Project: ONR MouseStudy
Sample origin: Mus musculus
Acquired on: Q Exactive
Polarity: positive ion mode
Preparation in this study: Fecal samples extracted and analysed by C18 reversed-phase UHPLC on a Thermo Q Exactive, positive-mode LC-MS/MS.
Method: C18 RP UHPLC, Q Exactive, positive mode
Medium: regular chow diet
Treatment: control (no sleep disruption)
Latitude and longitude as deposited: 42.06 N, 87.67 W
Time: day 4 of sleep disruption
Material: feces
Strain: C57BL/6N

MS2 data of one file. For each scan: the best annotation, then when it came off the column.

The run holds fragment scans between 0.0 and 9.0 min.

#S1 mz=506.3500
LARGE [above 20% of base peak]: [489.3203 [C29H45O6+ loss of NH3], 443.3147 [C28H43O4+ loss of CH5NO2], 425.3064 [C28H41O3+ loss of CH7NO3], 407.2947 [C28H39O2+ loss of CH9NO4], 233.1532 [C15H21O2+], 217.1597 [C15H21O+], 209.1532 [C13H21O2+], 201.1645 [C15H21+], 199.1485 [C15H19+], 193.1592 [C13H21O+], 191.1431 [C13H19O+], 187.1480 [C14H19+], 185.1324 [C14H17+], 177.1280 [C12H17O+], 175.1484 [C13H19+], 173.1328 [C13H17+], 171.1168 [C13H15+], 163.1487 [C12H19+], 161.1328 [C12H17+], 159.1169 [C12H15+], 157.1015 [C12H13+], 149.1327 [C11H17+], 147.1170 [C11H15+], 145.1014 [C11H13+], 135.1168 [C10H15+], 133.1011 [C10H13+], 131.0854 [C10H11+], 121.1012 [C9H13+], 119.0856 [C9H11+], 111.0803 [C7H11O+], 109.1014 [C8H13+], 107.0856 [C8H11+], 105.0702 [C8H9+], 95.0855 [C7H11+], 93.0700 [C7H9+], 81.0701 [C6H9+]]
#S2 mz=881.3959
LARGE [above 20% of base peak]: [265.1543 [C14H21N2O3+], 177.0546 [C10H9O3+]]
MEDIUM [5-20%]: [441.2017 [C24H29N2O6+], 178.0580, 145.0284 [C9H5O2+]]
SMALL [below 5%]: [442.2049, 291.1333 [C15H19N2O4+], 266.1575, 248.1278 [C14H18NO3+], 89.1074, 72.0810]
#S3 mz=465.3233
LARGE [above 20% of base peak]: [465.3281, 447.3083 [C27H43O5+ loss of H2O], 305.2105 [C19H29O3+], 287.2002 [C19H27O2+], 269.1898, 251.1796 [C19H23+]]
MEDIUM [5-20%]: [448.3132, 389.2686 [C24H37O4+ loss of C3H8O2], 306.2137, 288.2039, 271.2058 [C19H27O+], 270.1934, 252.1845, 241.1958 [C18H25+], 201.1632 [C15H21+], 161.1322 [C12H17+], 159.1170 [C12H15+], 157.1010 [C12H13+], 147.1166 [C11H15+], 145.1015 [C11H13+], 143.0853 [C11H11+], 135.1169 [C10H15+], 133.1011 [C10H13+], 126.0223, 123.0804 [C8H11O+], 121.1011 [C9H13+], 119.0859 [C9H11+], 113.0597 [C6H9O2+], 109.1013 [C8H13+], 109.0649 [C7H9O+], 107.0855 [C8H11+], 95.0855 [C7H11+], 93.0700 [C7H9+], 85.0650 [C5H9O+], 81.0701 [C6H9+], 69.0703 [C5H9+]]
#S4 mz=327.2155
LARGE [above 20% of base peak]: [292.1986, 291.1950 [C18H27O3+ loss of 2 H2O], 273.1846 [C18H25O2+ loss of 3 H2O], 149.0963 [C10H13O+], 125.0962 [C8H13O+], 123.0804 [C8H11O+], 109.0649 [C7H9O+], 95.0856 [C7H11+], 81.0701 [C6H9+]]
MEDIUM [5-20%]: [327.2146 [precursor], 219.1383, 163.1116 [C11H15O+], 147.1169 [C11H15+], 145.1013 [C11H13+], 137.0959 [C9H13O+], 135.1167 [C10H15+], 135.0802 [C9H11O+], 133.1010 [C10H13+], 131.0853 [C10H11+], 121.1013 [C9H13+], 121.0650 [C8H9O+], 119.0858 [C9H11+], 109.1011 [C8H13+], 107.0855 [C8H11+], 107.0492 [C7H7O+], 105.0700 [C8H9+], 99.0804 [C6H11O+], 97.1012 [C7H13+], 97.0650 [C6H9O+], 95.0492 [C6H7O+], 93.0699 [C7H9+], 79.0544 [C6H7+], 69.0702 [C5H9+], 67.0547 [C5H7+], 57.0341 [C3H5O+], 55.0548 [C4H7+]]
#S5 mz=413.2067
LARGE [above 20% of base peak]: [237.1596 [C13H21N2O2+], 177.0546 [C10H9O3+], 145.0284 [C9H5O2+]]
MEDIUM [5-20%]: [220.1335 [C13H18NO2+], 178.0579]
SMALL [below 5%]: [413.2061 [precursor], 395.2429, 283.0594, 267.1707, 263.1386 [C14H19N2O3+], 238.1626, 227.0349, 226.0317, 221.1366, 149.0597 [C9H9O2+], 147.0439, 146.0318, 115.0865 [C5H11N2O+], 107.0490, 86.0966, 84.0808, 72.0811, 70.0655]
#S6 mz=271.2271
LARGE [above 20% of base peak]: [253.2162 [C16H29O2+ loss of H2O], 235.2057 [C16H27O+ loss of 2 H2O], 217.1955 [C16H25+ loss of 3 H2O], 161.1324, 147.1168 [C11H15+], 135.1169 [C10H15+], 133.1013 [C10H13+], 123.1170 [C9H15+], 121.1013 [C9H13+], 119.0857 [C9H11+], 111.1169 [C8H15+], 109.1013 [C8H13+], 107.0856 [C8H11+], 97.1013 [C7H13+], 95.0856 [C7H11+], 93.0700 [C7H9+], 83.0858 [C6H11+], 81.0701 [C6H9+], 69.0703 [C5H9+], 67.0546 [C5H7+], 57.0704 [C4H9+], 55.0548 [C4H7+]]
MEDIUM [5-20%]: [218.1992, 179.1435, 175.1479 [C13H19+ loss of C3H12O3], 165.1279, 153.1280 [C10H17O+], 151.1480, 149.1324 [C11H17+], 139.1118 [C9H15O+], 137.1324 [C10H17+], 105.0703 [C8H9+], 99.0806 [C6H11O+], 97.0649 [C6H9O+], 91.0542 [C7H7+], 79.0546 [C6H7+]]
#S7 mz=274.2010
LARGE [above 20% of base peak]: [232.9281, 229.1437 [C12H21O4+ loss of C2H7N], 159.1169 [C12H15+], 147.1168 [C11H15+], 145.1013 [C11H13+], 133.1011 [C10H13+], 131.0855 [C10H11+], 119.0857 [C9H11+], 110.0715, 107.0855 [C8H11+], 105.0699 [C8H9+], 95.0855 [C7H11+], 93.0699 [C7H9+], 91.0542 [C7H7+], 83.0857 [C6H11+], 81.0700 [C6H9+], 70.0655, 69.0703 [C5H9+], 67.0547 [C5H7+]]
MEDIUM [5-20%]: [260.7581, 257.1891, 250.9365, 165.1280 [C11H17O+], 161.1328 [C12H17+], 156.0765, 121.1012 [C9H13+], 117.0699 [C9H9+], 111.0809 [C7H11O+], 109.1011 [C8H13+], 99.0805 [C6H11O+], 84.9598, 79.0545 [C6H7+], 71.0857 [C5H11+], 57.0705 [C4H9+], 56.9651, 55.0546 [C4H7+]]
#S8 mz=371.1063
LARGE [above 20% of base peak]: [228.0480 [C13H10NOS+]]
MEDIUM [5-20%]: [371.1063 [precursor], 274.0530 [C14H12NO3S+ loss of C5H7NO], 256.0428 [C14H10NO2S+], 229.0512, 116.0707 [C5H10NO2+], 70.0655 [C4H8N+]]
SMALL [below 5%]: [275.0561, 182.0606]
#S9 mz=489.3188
LARGE [above 20% of base peak]: [471.3089, 453.2968, 261.1478, 233.1532 [C15H21O2+], 201.1638 [C15H21+], 199.1479 [C15H19+], 197.1324 [C15H17+], 193.1586 [C13H21O+], 191.1431 [C13H19O+], 189.1274 [C13H17O+], 187.1482 [C14H19+], 185.1329 [C14H17+], 183.1170 [C14H15+], 175.1483 [C13H19+], 173.1323 [C13H17+], 171.1171 [C13H15+], 163.1476 [C12H19+], 161.1324 [C12H17+], 159.1169 [C12H15+], 157.1012 [C12H13+], 149.1326 [C11H17+], 149.0961 [C10H13O+], 147.1166 [C11H15+], 145.1012 [C11H13+], 135.1167 [C10H15+], 133.1011 [C10H13+], 131.0855 [C10H11+], 123.1168 [C9H15+], 121.1012 [C9H13+], 119.0857 [C9H11+], 109.1012 [C8H13+], 107.0857 [C8H11+], 105.0698 [C8H9+], 95.0855, 93.0698, 81.0700]
#S10 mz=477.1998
LARGE [above 20% of base peak]: [477.1989 [precursor]]
MEDIUM [5-20%]: [159.1168 [C12H15+], 133.1008 [C10H13+], 126.0216, 121.1013 [C9H13+], 120.0805 [C8H10N+], 109.1011 [C8H13+], 107.0853 [C8H11+], 95.0855 [C7H11+], 81.0697 [C6H9+]]
SMALL [below 5%]: [459.2780, 447.3466, 229.1577, 225.1634 [C17H21+], 215.1418, 185.1326 [C14H17+], 163.1113 [C11H15O+], 161.1325 [C12H17+], 150.0582, 149.0961 [C10H13O+], 147.1165 [C11H15+], 145.1012 [C11H13+], 133.0854, 131.0858 [C10H11+], 125.0962 [C8H13O+], 122.0272, 119.0853 [C9H11+], 107.0493 [C7H7O+], 104.0527, 93.0698 [C7H9+], 86.0965 [C5H12N+], 84.0808 [C5H10N+], 83.0853 [C6H11+], 70.0653 [C4H8N+], 69.0702 [C5H9+], 67.0545 [C5H7+]]
#S11 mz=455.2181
LARGE [above 20% of base peak]: [279.1698 [C15H23N2O3+], 177.0546 [C10H9O3+], 145.0284 [C9H5O2+]]
MEDIUM [5-20%]: [280.1738, 178.0579, 144.1019, 130.0498]
SMALL [below 5%]: [455.2206 [precursor], 275.2005, 191.1430, 182.1174, 173.1318, 159.1169, 147.0444, 146.0315, 133.1008, 121.1010, 119.0856, 117.0334 [C8H5O+], 110.0713, 107.0855, 95.0855, 86.0965, 84.0810, 81.0700, 70.0655, 67.0546]
#S12 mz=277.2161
LARGE [above 20% of base peak]: [277.2150 [precursor], 149.1327 [C11H17+], 135.1168 [C10H15+], 133.1013 [C10H13+], 121.1013 [C9H13+], 119.0857 [C9H11+], 109.1013 [C8H13+], 107.0857 [C8H11+], 95.0857 [C7H11+], 93.0701 [C7H9+], 91.0544 [C7H7+], 81.0701 [C6H9+], 79.0545 [C6H7+], 69.0703 [C5H9+], 67.0547 [C5H7+], 55.0549 [C4H7+]]
MEDIUM [5-20%]: [259.2050 [C18H27O+ loss of H2O], 235.1697 [C15H23O2+ loss of C3H6], 161.1326 [C12H17+], 159.1167 [C12H15+], 147.1171 [C11H15+], 136.1203, 131.0854 [C10H11+], 105.0700 [C8H9+], 97.1013 [C7H13+], 85.0649 [C5H9O+], 83.0857 [C6H11+], 57.0703 [C4H9+]]
SMALL [below 5%]: [213.1646, 175.1496, 171.1167, 163.1482 [C12H19+], 161.0969, 157.1012, 123.1169 [C9H15+], 94.0733]
#S13 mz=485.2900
LARGE [above 20% of base peak]: [485.2903 [precursor], 467.2799 [C29H39O5+ loss of H2O], 449.2626, 421.2735 [C28H37O3+ loss of CH2O2 + H2O], 413.3061 [C27H41O3+ loss of C2O3], 403.2607, 215.1429 [C15H19O+], 205.1225 [C13H17O2+], 203.1432 [C14H19O+], 201.1276 [C14H17O+], 189.1271 [C13H17O+], 187.1480 [C14H19+], 187.1115 [C13H15O+], 185.1323 [C14H17+], 177.1280 [C12H17O+], 175.1119 [C12H15O+], 173.1328 [C13H17+], 171.1171 [C13H15+], 163.1118 [C11H15O+], 161.1324 [C12H17+], 161.0964 [C11H13O+], 159.1172 [C12H15+], 149.0965 [C10H13O+], 147.1172 [C11H15+], 147.0806 [C10H11O+], 145.1015 [C11H13+], 133.1011 [C10H13+], 131.0855 [C10H11+], 121.1011 [C9H13+], 119.0857 [C9H11+], 109.1012 [C8H13+], 107.0857 [C8H11+], 105.0701 [C8H9+], 95.0856 [C7H11+], 93.0699 [C7H9+], 81.0701 [C6H9+]]
#S14 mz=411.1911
LARGE [above 20% of base peak]: [265.1542 [C14H21N2O3+], 235.1440 [C13H19N2O2+], 177.0546 [C10H9O3+], 147.0440 [C9H7O2+], 145.0283 [C9H5O2+]]
MEDIUM [5-20%]: [218.1176 [C13H16NO2+], 178.0579, 89.1073 [C4H13N2+]]
SMALL [below 5%]: [411.1909 [precursor], 295.2271, 266.1577, 261.1243, 248.1277, 240.1830, 236.1476, 226.0325, 183.1127, 148.0473, 146.0316, 119.0490, 117.0334, 115.0862, 72.0810 [C4H10N+]]
#S15 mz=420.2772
LARGE [above 20% of base peak]: [420.2736 [precursor], 402.2682 [C21H40NO4S+ loss of H2O], 297.2248 [C18H33OS+], 263.2367 [C18H31O+], 245.2266 [C18H29+], 175.1485 [C13H19+], 173.1172 [C9H17O3+], 165.1277 [C11H17O+], 163.1485 [C12H19+], 161.1330 [C12H17+], 155.1067 [C9H15O2+], 151.1118 [C10H15O+], 149.1324 [C11H17+], 147.1169 [C11H15+], 135.1166 [C10H15+], 133.1011 [C10H13+], 125.1327 [C9H17+], 123.1174 [C9H15+], 122.0272 [C3H8NO2S+], 121.1012 [C9H13+], 119.0856 [C9H11+], 111.1169 [C8H15+], 109.1012 [C8H13+], 107.0857 [C8H11+], 97.1012 [C7H13+], 95.0856 [C7H11+], 93.0698 [C7H9+], 88.0394 [C3H6NO2+], 83.0857 [C6H11+], 81.0701 [C6H9+], 71.0859 [C5H11+], 69.0703 [C5H9+], 67.0546 [C5H7+], 57.0705 [C4H9+], 55.0549 [C4H7+]]
MEDIUM [5-20%]: [264.2409]
#S16 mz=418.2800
LARGE [above 20% of base peak]: [294.1359, 228.1597 [C12H22NO3+], 106.0499 [C3H8NO3+], 88.0394 [C3H6NO2+], 60.0449 [C2H6NO+]]
MEDIUM [5-20%]: [331.0823, 330.0747, 300.1801 [C15H26NO5+], 299.0540, 295.1388, 277.2156 [C18H29O2+], 189.1125 [C9H17O4+], 135.1168 [C10H15+], 133.1016 [C10H13+], 132.0658 [C5H10NO3+], 125.0958 [C8H13O+], 109.1013 [C8H13+], 107.0854 [C8H11+], 102.0915 [C5H12NO+], 99.0807 [C6H11O+], 97.1012 [C7H13+], 95.0856 [C7H11+], 93.0700 [C7H9+], 86.0965 [C5H12N+], 86.0603 [C4H8NO+], 81.0701 [C6H9+], 71.0859 [C5H11+], 70.0655 [C4H8N+], 67.0547 [C5H7+]]
SMALL [below 5%]: [329.0662, 284.0660, 161.1326 [C12H17+], 145.1015, 121.1013, 119.0858, 69.0703]
#S17 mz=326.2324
LARGE [above 20% of base peak]: [132.1020 [C6H14NO2+], 86.0966 [C5H12N+]]
MEDIUM [5-20%]: [326.2335 [precursor], 308.2215 [C18H30NO3+ loss of H2O], 280.2272 [C17H30NO2+ loss of CH2O2], 262.2161 [C17H28NO+ loss of CH2O2 + H2O], 253.0860, 177.1275 [C12H17O+], 159.1172, 149.1326 [C11H17+], 135.1169 [C10H15+], 133.1008 [C10H13+], 128.1072 [C7H14NO+], 107.0855 [C8H11+], 95.0856 [C7H11+], 93.0700 [C7H9+], 83.0493 [C5H7O+], 81.0701 [C6H9+], 69.0703 [C5H9+]]
SMALL [below 5%]: [303.1629, 291.1548, 195.1386 [C12H19O2+], 153.1271 [C10H17O+], 151.1115 [C10H15O+], 135.0802, 131.0857 [C10H11+], 123.0805 [C8H11O+], 121.1014 [C9H13+], 119.0854 [C9H11+], 109.1012 [C8H13+], 105.0700 [C8H9+], 91.0541 [C7H7+], 87.0999, 79.0544 [C6H7+], 67.0547 [C5H7+], 56.9653]

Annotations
S1 (506.3500): Ion formula probably C29H48NO6+. This ion alone may not settle the call. Observed at 4.0 min.
S2 (881.3959): Ion formula C48H57N4O12+; adduct and structure open. Estimated probability 0.97. Observed at 3.2 min.
Possible structures for C24H28N2O6 [2M+H]+ (probability): Diferuloyl putrescine, COc1cc(C=CC(=O)NCCCCNC(=O)C=Cc2ccc(O)c(OC)c2)ccc1O, p=30%; something else, p=70%
S3 (465.3233): C27H45O6+; most likely C27H44O6 as [M+H]+. No structure assigned. Likely class: Steroids and steroid derivatives. Observed at 4.0 min.
S4 (327.2155): Ion formula C18H31O5+; adduct and structure open. Estimated probability 1.00. Observed at 3.1 min.
S5 (413.2067): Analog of Diferuloyl putrescine (COc1cc(C=CC(=O)NCCCCNC(=O)C=Cc2ccc(O)c(OC)c2)ccc1O); mass difference -27.9949, -CO. That gives C23H28N2O5 ([M+H]+). The link is tentative. Observed at 3.0 min.
S6 (271.2271): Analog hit: 16-hydroxypalmitic acid | O=C(O)CCCCCCCCCCCCCCCO | [M+H]+ | delta -2.0157 | -H2. Likely C16H30O3, observed as [M+H]+. Most simply two fewer hydrogens (one more ring or double bond), position undetermined. Treat the relationship as a lead only. Observed at 3.9 min.
S7 (274.2010): Ion formula C14H28NO4+; adduct and structure open. Observed at 3.5 min.
S8 (371.1063): Ion formula C19H19N2O4S+; adduct and structure open. Observed at 3.9 min.
S9 (489.3188): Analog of Bridgesigenin A (CC1(CO)CC2C3=CCC4C5(C)CCC(O)C(C)(C)C5CCC4(C)C3(C)C3CC2(CC1O)C(=O)O3); mass difference +1.9793, +O -CH2. Ion C29H45O6+, neutral C29H44O6. The formula is firmer than the structure. Observed at 3.8 min.
S10 (477.1998): C25H30N2NaO6+; most likely C25H30N2O6 as [M+Na]+. No structure assigned. Likely class: Cinnamic acids and derivatives. This ion alone may not settle the call. Observed at 3.4 min.
S11 (455.2181): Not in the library, but it fragments like Diferuloyl putrescine (COc1cc(C=CC(=O)NCCCCNC(=O)C=Cc2ccc(O)c(OC)c2)ccc1O) offset by +14.0157 = +CH2. That gives C25H30N2O6 ([M+H]+). The link is tentative. Observed at 3.4 min.
S12 (277.2161): C18H30O3, seen as [M+H-H2O]+: FA 18:3;O. Observed at 4.0 min.
S13 (485.2900): C29H41O6+; most likely C29H40O6 as [M+H]+. No structure assigned. Estimated probability 0.87. Observed at 3.9 min.
S14 (411.1911): Ion formula C23H27N2O5+; adduct and structure open. Likely class: Cinnamic acids and derivatives. Estimated probability 1.00. Observed at 3.0 min.
S15 (420.2772): C21H42NO5S+; most likely C21H41NO5S as [M+H]+. No structure assigned. Observed at 4.2 min.
S16 (418.2800): C21H40NO7+; most likely C21H39NO7 as [M+H]+. No structure assigned. Estimated probability 0.95. Observed at 3.4 min.
S17 (326.2324): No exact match. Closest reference: JA-L-Ile, CCC=CCC1C(=O)CCC1CC(=O)NC(C(=O)O)C(C)CC ([M+H]+ 324.2169), shifted by +2.0157 (+H2). That gives C18H31NO4 ([M+H]+). The scaffold is a hypothesis. Observed at 3.9 min.
